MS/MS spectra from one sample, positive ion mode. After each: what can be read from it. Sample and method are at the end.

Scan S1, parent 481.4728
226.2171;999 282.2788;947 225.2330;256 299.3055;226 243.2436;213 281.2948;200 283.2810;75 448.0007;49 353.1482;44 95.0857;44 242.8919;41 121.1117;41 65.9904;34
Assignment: Ion C30H61N2O2+, likely [M+H]+ of C30H60N2O2; structure open. Retention 9.7 min.
Candidates for C30H60N2O2 [M+H]+, with the chance of each: CCCCCCCCCCCCCCCC(=O)NCCNC(=O)CCCCCCCCCCC (in silico), p=0.18; none of these, p=0.82

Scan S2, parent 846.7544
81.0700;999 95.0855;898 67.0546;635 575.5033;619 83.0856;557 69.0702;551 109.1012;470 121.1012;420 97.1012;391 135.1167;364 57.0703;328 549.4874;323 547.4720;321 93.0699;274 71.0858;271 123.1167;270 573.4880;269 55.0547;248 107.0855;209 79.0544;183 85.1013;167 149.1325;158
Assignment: triacylglycerol; TG 50:3; C53H96O6; [M+NH4]+. Only the total of carbons and double bonds is known. Retention 9.8 min.

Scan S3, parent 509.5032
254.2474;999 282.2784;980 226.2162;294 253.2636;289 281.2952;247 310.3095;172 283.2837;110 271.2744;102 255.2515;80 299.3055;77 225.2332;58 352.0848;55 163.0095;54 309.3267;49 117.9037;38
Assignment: Ion C32H65N2O2+, likely [M+H]+ of C32H64N2O2; structure open. Class: Fatty Acyls. Retention 10.3 min.
Candidates for C32H64N2O2 [M+H]+, with the chance of each: N-[2-(tetradecanoylamino)ethyl]hexadecanamide, CCCCCCCCCCCCCCCC(=O)NCCNC(=O)CCCCCCCCCCCCC, p=0.50; none of these, p=0.50

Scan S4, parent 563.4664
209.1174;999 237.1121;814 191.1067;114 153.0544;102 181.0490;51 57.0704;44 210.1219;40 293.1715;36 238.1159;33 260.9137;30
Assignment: Ion formula C35H63O5+; adduct and structure open. Retention 10.3 min.

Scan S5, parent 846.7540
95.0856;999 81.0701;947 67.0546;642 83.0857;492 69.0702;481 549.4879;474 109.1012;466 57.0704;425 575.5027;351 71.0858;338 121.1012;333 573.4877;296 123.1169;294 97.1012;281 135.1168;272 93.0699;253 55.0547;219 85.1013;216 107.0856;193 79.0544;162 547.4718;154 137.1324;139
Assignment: [M+NH4]+ of TG 50:3, C53H96O6 (rule-based lipid annotation). Retention 10.3 min.

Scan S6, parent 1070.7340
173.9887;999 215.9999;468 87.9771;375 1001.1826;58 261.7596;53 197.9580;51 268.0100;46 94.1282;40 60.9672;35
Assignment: Unknown. Retention 10.8 min.

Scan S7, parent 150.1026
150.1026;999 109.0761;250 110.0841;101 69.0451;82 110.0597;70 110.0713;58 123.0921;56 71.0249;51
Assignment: Ion formula C8H12N3+; adduct and structure open. Retention 10.8 min.

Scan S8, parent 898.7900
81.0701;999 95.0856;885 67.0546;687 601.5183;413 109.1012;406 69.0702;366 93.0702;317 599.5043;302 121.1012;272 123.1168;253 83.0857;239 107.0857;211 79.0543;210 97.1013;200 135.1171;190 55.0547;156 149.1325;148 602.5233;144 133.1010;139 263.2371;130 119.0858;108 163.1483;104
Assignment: Lipid: TG 54:5 (C57H100O6, [M+NH4]+). Retention 11.2 min.

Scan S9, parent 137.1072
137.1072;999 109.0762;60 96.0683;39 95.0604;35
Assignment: Ion C8H13N2+, likely [M+H]+ of C8H12N2; structure open. Retention 11.3 min.
Candidates for C8H12N2 [M+H]+, with the chance of each: 2-cyclobutyl-1-methylimidazole, Cn1ccnc1C1CCC1, p=0.07; 2-Methyl-3-propylpyrazine, CCCc1nccnc1C, p=0.04; none of these, p=0.89

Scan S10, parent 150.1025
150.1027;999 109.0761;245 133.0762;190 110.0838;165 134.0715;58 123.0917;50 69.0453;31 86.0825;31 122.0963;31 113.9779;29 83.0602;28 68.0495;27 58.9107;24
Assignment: Ion formula C8H12N3+; adduct and structure open. Retention 11.4 min.

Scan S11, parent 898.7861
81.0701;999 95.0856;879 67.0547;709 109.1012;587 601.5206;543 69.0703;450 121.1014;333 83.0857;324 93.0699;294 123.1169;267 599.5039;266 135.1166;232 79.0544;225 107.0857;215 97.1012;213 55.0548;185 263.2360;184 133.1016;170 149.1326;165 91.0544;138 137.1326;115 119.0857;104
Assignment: [M+NH4]+ of TG 54:5, C57H100O6 (rule-based lipid annotation). Only the total of carbons and double bonds is known. Retention 11.7 min.

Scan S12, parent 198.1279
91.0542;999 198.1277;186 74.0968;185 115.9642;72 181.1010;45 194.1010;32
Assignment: Ion formula C14H16N+; adduct and structure open. Retention 11.7 min.

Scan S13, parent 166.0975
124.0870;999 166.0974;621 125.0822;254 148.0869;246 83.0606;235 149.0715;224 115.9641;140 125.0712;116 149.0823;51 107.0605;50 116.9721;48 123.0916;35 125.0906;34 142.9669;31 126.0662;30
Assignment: Ion C8H12N3O+, likely [M+H]+ of C8H11N3O; structure open. Retention 11.7 min.
Candidates for C8H11N3O [M+H]+, with the chance of each: N-(2,5-dimethylpyrimidin-4-yl)acetamide, CC(=O)Nc1nc(C)ncc1C (in silico), p=0.09; CC(=O)Nc1cnc(C)nc1C (in silico), p=0.04; CC(=O)Nc1nc(C)cnc1C (in silico), p=0.04; none of these, p=0.83

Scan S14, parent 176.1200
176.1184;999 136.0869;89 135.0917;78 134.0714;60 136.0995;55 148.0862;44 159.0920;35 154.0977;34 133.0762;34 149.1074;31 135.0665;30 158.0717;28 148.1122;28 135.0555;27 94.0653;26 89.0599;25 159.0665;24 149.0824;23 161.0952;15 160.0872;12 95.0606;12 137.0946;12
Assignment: Ion formula C10H14N3+; adduct and structure open. Retention 11.7 min.

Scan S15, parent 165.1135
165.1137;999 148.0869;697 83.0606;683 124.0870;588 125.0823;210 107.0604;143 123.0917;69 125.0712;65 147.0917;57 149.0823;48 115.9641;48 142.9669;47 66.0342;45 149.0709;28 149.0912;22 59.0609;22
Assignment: Ion formula C8H13N4+; adduct and structure open. Retention 11.8 min.

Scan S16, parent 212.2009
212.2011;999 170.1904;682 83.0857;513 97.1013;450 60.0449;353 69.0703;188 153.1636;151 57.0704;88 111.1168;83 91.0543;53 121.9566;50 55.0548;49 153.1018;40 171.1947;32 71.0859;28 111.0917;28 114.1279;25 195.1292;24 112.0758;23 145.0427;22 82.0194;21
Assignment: Ion formula C13H26NO+; adduct and structure open. Retention 11.8 min.

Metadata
Organism or sample type: Mus musculus
Acquired on: Q Exactive
Study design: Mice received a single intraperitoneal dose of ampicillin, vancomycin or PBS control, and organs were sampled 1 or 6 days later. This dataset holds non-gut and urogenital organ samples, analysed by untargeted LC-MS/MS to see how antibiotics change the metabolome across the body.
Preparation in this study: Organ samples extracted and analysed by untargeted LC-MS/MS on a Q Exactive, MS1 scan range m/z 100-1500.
Sex: female
Title: ABX 3D Mouse Plates 22-28
Accession: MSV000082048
